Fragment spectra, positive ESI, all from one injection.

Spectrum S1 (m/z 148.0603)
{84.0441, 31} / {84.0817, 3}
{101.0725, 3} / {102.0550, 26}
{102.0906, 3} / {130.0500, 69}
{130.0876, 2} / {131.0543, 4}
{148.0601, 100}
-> Composition C5H10NO4+; not identified further. Likely class: Carboxylic acids and derivatives. Confidence 1.00. tR 17 s.
Peaks: 84.0441 C4H6NO+ (CH2O2 + H2O lost); 102.0550 C4H8NO2+ (CH2O2 lost); 130.0500 C5H8NO3+ (H2O lost); 148.0601 C5H10NO4+ precursor

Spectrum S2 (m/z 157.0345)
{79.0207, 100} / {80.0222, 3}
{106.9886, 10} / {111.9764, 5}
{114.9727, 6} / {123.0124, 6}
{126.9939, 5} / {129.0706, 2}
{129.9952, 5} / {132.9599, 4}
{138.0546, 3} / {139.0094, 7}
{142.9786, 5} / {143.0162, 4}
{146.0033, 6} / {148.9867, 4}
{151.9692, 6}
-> Composition C4H13O2S2+; not identified further. Confidence 0.98. tR 42 s.
Peaks: 79.0207 C2H7OS+ (C2H6OS lost)

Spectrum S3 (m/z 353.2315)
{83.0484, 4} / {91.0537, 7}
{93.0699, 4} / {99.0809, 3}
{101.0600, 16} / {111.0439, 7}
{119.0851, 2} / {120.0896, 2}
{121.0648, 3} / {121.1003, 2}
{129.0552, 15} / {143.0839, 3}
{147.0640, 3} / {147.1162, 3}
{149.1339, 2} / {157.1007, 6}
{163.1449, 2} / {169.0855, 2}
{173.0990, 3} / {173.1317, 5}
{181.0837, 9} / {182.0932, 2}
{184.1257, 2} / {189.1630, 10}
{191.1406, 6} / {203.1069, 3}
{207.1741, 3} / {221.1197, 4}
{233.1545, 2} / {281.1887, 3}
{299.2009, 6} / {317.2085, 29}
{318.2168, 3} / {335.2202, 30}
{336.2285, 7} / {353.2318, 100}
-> Composition C20H33O5+; not identified further. Confidence 1.00. tR 156 s.
Peaks: 83.0484 C5H7O+; 91.0537 C7H7+; 93.0699 C7H9+; 99.0809 C6H11O+; 101.0600 C5H9O2+; 111.0439 C6H7O2+; 119.0851 C9H11+; 121.0648 C8H9O+; 121.1003 C9H13+; 129.0552 C6H9O3+; 147.0640 C6H11O4+; 147.1162 C11H15+; 157.1007 C12H13+ (C8H20O5 lost); 169.0855 C9H13O3+ (C11H20O2 lost); 173.1317 C13H17+ (C7H16O5 lost); 189.1630 C14H21+ (C6H12O5 lost); 207.1741 C14H23O+ (C6H10O4 lost); 233.1545 C15H21O2+ (C5H12O3 lost); 281.1887 C20H25O+ (H8O4 lost); 299.2009 C20H27O2+ (3 H2O lost); 317.2085 C20H29O3+ (2 H2O lost); 318.2168 C20H30O3+•; 335.2202 C20H31O4+ (H2O lost); 336.2285 C20H32O4+•; 353.2318 C20H33O5+ precursor

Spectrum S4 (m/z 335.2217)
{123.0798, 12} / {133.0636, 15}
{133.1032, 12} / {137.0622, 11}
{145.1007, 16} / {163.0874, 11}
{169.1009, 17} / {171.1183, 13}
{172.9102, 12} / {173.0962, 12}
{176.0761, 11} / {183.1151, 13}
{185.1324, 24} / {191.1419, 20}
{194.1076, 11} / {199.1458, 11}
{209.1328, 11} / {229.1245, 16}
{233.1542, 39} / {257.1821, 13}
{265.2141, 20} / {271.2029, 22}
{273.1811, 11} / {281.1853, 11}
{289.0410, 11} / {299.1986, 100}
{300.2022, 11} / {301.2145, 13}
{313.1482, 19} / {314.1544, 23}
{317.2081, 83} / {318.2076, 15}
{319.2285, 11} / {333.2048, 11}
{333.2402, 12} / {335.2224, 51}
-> Composition C20H31O4+; not identified further. Confidence 1.00. tR 176 s.
Peaks: 123.0798 C8H11O+; 133.0636 C9H9O+; 145.1007 C11H13+ (C9H18O4 lost); 169.1009 C13H13+ (C7H18O4 lost); 173.0962 C12H13O+ (C8H18O3 lost); 183.1151 C14H15+ (C6H16O4 lost); 185.1324 C14H17+ (C6H14O4 lost); 191.1419 C13H19O+ (C7H12O3 lost); 233.1542 C15H21O2+ (C5H10O2 lost); 265.2141 C17H29O2+ (C3H2O2 lost); 299.1986 C20H27O2+ (2 H2O lost); 317.2081 C20H29O3+ (H2O lost); 335.2224 C20H31O4+ precursor

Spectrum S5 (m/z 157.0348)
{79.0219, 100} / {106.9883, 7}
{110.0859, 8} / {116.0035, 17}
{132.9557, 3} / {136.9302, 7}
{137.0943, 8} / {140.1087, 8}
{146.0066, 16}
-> Composition C4H13O2S2+; not identified further. Confidence 0.97. tR 174 s.
Peaks: 79.0219 C2H7OS+ (C2H6OS lost)

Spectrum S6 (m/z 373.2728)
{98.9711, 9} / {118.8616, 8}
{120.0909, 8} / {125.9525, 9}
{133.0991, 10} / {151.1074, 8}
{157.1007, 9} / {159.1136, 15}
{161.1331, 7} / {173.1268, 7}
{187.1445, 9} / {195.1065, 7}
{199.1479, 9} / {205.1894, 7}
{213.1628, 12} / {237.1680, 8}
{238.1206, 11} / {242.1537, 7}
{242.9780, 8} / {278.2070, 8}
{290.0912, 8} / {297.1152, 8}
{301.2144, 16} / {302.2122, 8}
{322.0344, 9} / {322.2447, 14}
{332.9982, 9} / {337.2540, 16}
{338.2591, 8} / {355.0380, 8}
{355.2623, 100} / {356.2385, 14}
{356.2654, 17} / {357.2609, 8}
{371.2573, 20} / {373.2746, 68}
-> Composition C24H37O3+; not identified further. Likely class: Steroids and steroid derivatives. Confidence 0.99. tR 170 s.
Peaks: 157.1007 C12H13+; 161.1331 C12H17+; 199.1479 C15H19+ (C9H18O3 lost); 213.1628 C16H21+ (C8H16O3 lost); 301.2144 C20H29O2+ (C4H8O lost); 337.2540 C24H33O+ (2 H2O lost); 355.2623 C24H35O2+ (H2O lost); 373.2746 C24H37O3+ precursor

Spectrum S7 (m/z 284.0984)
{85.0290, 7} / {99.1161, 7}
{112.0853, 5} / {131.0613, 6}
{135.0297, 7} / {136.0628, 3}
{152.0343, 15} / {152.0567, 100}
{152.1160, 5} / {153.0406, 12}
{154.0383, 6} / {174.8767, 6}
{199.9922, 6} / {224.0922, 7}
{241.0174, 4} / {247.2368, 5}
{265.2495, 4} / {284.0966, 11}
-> Ion C10H14N5O5+, likely [M+H]+ of C10H13N5O5; structure open. Confidence 0.90. tR 43 s.
Peaks: 85.0290 C4H5O2+ (C6H9N5O3 lost); 152.0343 C7H6NO3+ (C3H8N4O2 lost); 152.0567 C5H6N5O+ (C5H8O4 lost); 153.0406 C5H5N4O2+ (C5H9NO3 lost); 284.0966 C10H14N5O5+ precursor

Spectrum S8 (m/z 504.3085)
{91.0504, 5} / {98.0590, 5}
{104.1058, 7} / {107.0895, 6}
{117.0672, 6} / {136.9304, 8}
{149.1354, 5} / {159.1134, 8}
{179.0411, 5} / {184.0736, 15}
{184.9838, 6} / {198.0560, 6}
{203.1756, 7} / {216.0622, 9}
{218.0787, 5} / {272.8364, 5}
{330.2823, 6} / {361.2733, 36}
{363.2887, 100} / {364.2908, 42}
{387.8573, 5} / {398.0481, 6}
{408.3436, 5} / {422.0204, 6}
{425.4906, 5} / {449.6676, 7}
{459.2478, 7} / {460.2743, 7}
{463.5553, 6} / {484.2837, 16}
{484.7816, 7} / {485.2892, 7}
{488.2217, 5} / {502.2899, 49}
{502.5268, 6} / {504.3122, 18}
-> Composition C25H47NO7P+; not identified further. Likely class: Glycerophospholipids. Confidence 0.92. tR 260 s.
Peaks: 98.0590 C5H8NO+; 104.1058 C5H14NO+; 184.0736 C5H15NO4P+; 184.9838 C3H6O7P+; 198.0560 C12H8NO2+; 216.0622 C5H15NO6P+; 218.0787 C5H17NO6P+; 361.2733 C23H37O3+ (C2H10NO4P lost); 363.2887 C23H39O3+ (C2H8NO4P lost); 408.3436 C25H46NO3+ (HO4P lost); 459.2478 C23H40O7P+ (C2H7N lost); 504.3122 C25H47NO7P+ precursor

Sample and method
Organism: Mus musculus
MS platform: maXis
Preparation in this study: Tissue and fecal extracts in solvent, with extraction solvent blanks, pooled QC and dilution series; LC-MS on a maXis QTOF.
Project: CalTech murine model autism study
Tags: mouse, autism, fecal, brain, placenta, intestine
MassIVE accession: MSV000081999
